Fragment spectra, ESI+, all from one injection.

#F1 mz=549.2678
138.0492 5, 202.9897 6, 203.0517 100 C6H12NaO6+, 204.0650 6, 265.0993 4, 283.1033 5 C10H19O9+, 369.1713 7 C15H29O10+, 369.2064 16 C21H30NaO4+, 370.2078 6, 371.2046 4
Identity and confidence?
The ion is C27H42NaO10+. This ion alone may not settle the call. Estimated probability 0.91. RT 3.7 min.

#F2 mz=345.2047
105.0692 44 C8H9+, 131.0850 23 C10H11+, 145.1026 42, 147.0825 27, 147.1168 100 C11H15+, 171.1157 21 C13H15+, 183.1136 19, 223.1499 19 C17H19+, 226.1725 20, 249.1628 18 C19H21+ (loss of C2H8O4)
Annotation?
The ion is C21H29O4+. Estimated probability 1.00. RT 3.8 min.
Structure candidates, most likely first: Hydrocortisone, CC12CCC(=O)C=C1CCC1C2C(O)CC2(C)C1CCC2(O)C(=O)CO as [M+H-H2O]+, p=30%; CC12CCC=CC1=CCC1C2C(=O)CC2(C)C1CCC2(O)C(=O)CO as [M+H]+, p=30%; CC1CC(=O)C=C2CCC3C(C(O)CC4(C)C3CCC4(O)C(=O)CO)C21 as [M+H-H2O]+, p=9%; something else, p=31%

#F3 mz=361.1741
212.0992 7, 213.1036 17 C13H13N2O+, 226.0732 34, 227.1180 13 C14H15N2O+, 229.0985 15 C13H13N2O2+, 240.0879 18 C11H14NO5+, 241.0960 100 C14H13N2O2+, 242.0998 15, 255.1116 42 C15H15N2O2+, 283.1065 41 C16H15N2O3+ (loss of C3H10O2)
What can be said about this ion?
Ion C19H25N2O5+, likely [M+H]+ of C19H24N2O5; structure open. Estimated probability 0.92. RT 4.2 min.

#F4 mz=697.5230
135.0027 10, 146.9819 41 C2H5NaO4P+, 184.0697 26, 514.4011 22, 514.4534 100, 515.4121 15, 515.4610 42, 638.4369 50, 639.4584 31, 697.5277 22 C37H75N2NaO6P+ (precursor)
Identity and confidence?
Lipid SM 32:1;O2 (C37H75N2O6P, [M+Na]+); chains and positions are not fixed. Estimated probability 0.99. RT 8.0 min.

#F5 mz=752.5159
146.9813 100 C2H5NaO4P+, 184.0702 20, 211.2073 9 C14H27O+, 226.9493 11, 547.4652 26, 548.4730 12, 569.4505 48, 570.4545 21, 693.4377 31, 694.4374 16 C36H66NNaO8P+ (loss of C4H10)
Annotation?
The ion is C40H76NNaO8P+. Class: Glycerophospholipids. Estimated probability 0.99. RT 11.3 min.

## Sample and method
Source given for the study: animalia
Acquired on: maXis
Preparation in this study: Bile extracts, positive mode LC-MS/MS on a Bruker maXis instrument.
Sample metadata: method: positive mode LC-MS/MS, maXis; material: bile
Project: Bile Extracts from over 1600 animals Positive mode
Tags: Bile Acids, Animals, Bile Salts
